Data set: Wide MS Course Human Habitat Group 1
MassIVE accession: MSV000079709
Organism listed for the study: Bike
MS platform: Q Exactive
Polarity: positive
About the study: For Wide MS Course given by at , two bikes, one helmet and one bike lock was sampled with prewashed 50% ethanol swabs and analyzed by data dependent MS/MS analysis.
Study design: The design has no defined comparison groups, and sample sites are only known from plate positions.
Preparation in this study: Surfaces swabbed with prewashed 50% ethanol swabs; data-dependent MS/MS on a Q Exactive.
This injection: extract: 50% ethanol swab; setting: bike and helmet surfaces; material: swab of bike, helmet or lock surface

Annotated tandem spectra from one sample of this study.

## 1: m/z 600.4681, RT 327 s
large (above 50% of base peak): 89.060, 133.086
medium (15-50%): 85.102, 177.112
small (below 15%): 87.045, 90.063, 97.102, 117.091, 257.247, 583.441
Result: The ion is C30H66NO10+.
Peaks: 583.441 = C30H63O10+ (loss of NH3) | 257.247 = C16H33O2+ | 177.112 = C8H17O4+ | 133.086 = C6H13O3+ | 117.091 = C6H13O2+ | 97.102 = C7H13+ | 89.060 = C4H9O2+ | 87.045 = C4H7O2+ | 85.102 = C6H13+

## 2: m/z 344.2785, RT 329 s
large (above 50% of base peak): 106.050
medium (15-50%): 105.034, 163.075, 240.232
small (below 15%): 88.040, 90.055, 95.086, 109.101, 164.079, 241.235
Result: C19H37NO4, [M+H]+: Ser-C16:0 or an isomer (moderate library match). CCCCCCCCCCCCCCCC(=O)NC(CO)C(=O)O Chain isomers are possible.
Peaks: 109.101 = C8H13+ | 106.050 = C3H8NO3+ | 95.086 = C7H11+ | 88.040 = C3H6NO2+

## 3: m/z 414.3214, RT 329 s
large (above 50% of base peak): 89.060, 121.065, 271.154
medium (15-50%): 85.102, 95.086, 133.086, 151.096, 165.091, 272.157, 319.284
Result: Likely formula C23H40O5 ([M+NH4]+, ion C23H44NO5+).
Structure candidates for C23H40O5 [M+NH4]+, most likely first: CCCCCCC(C)(C)c1ccc(OCCOCCOCCOCCO)cc1, p=0.30 | none of these, p=0.70
Peaks: 319.284 = C18H39O4+ (loss of C5H5NO) | 271.154 = C14H23O5+ | 165.091 = C10H13O2+ | 151.096 = C6H15O4+ | 121.065 = C8H9O+ | 95.086 = C7H11+ | 85.102 = C6H13+

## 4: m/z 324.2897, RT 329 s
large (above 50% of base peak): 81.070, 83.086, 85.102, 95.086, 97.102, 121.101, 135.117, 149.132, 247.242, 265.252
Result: The ion is C20H38NO2+.
Peaks: 265.252 = C18H33O+ (loss of C2H5NO) | 247.242 = C18H31+ (loss of C2H7NO2) | 149.132 = C11H17+ | 135.117 = C10H15+ | 121.101 = C9H13+ | 97.102 = C7H13+ | 95.086 = C7H11+ | 85.102 = C6H13+ | 83.086 = C6H11+ | 81.070 = C6H9+

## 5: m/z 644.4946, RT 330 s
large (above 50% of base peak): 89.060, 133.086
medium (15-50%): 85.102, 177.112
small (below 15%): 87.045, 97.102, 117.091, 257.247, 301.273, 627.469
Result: The ion is C32H70NO11+.
Peaks: 627.469 = C32H67O11+ (loss of NH3) | 301.273 = C18H37O3+ | 257.247 = C16H33O2+ | 177.112 = C8H17O4+ | 133.086 = C6H13O3+ | 117.091 = C6H13O2+ | 97.102 = C7H13+ | 89.060 = C4H9O2+ | 87.045 = C4H7O2+ | 85.102 = C6H13+

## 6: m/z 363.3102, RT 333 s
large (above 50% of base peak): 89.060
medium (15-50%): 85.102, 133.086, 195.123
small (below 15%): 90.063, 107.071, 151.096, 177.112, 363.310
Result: The ion is C20H43O5+. Class: Organooxygen compounds.
Peaks: 363.310 = C20H43O5+ precursor | 195.123 = C8H19O5+ | 151.096 = C6H15O4+ | 107.071 = C4H11O3+ | 85.102 = C6H13+

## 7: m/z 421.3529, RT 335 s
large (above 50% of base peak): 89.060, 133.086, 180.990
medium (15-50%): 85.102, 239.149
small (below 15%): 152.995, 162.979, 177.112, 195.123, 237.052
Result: Likely formula C23H48O6 ([M+H]+, ion C23H49O6+). Class: Organooxygen compounds.
Structure candidates for C23H48O6 [M+H]+, most likely first: 2-[2-[2-[2-(2-tridecoxyethoxy)ethoxy]ethoxy]ethoxy]ethanol, CCCCCCCCCCCCCOCCOCCOCCOCCOCCO, p=0.30 | none of these, p=0.70
Peaks: 239.149 = C10H23O6+ | 195.123 = C8H19O5+ | 85.102 = C6H13+

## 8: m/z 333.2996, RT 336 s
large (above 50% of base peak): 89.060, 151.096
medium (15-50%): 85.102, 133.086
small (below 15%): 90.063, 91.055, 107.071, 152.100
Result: The ion is C19H41O4+.
Peaks: 151.096 = C6H15O4+ | 107.071 = C4H11O3+ | 91.055 = C7H7+ | 85.102 = C6H13+
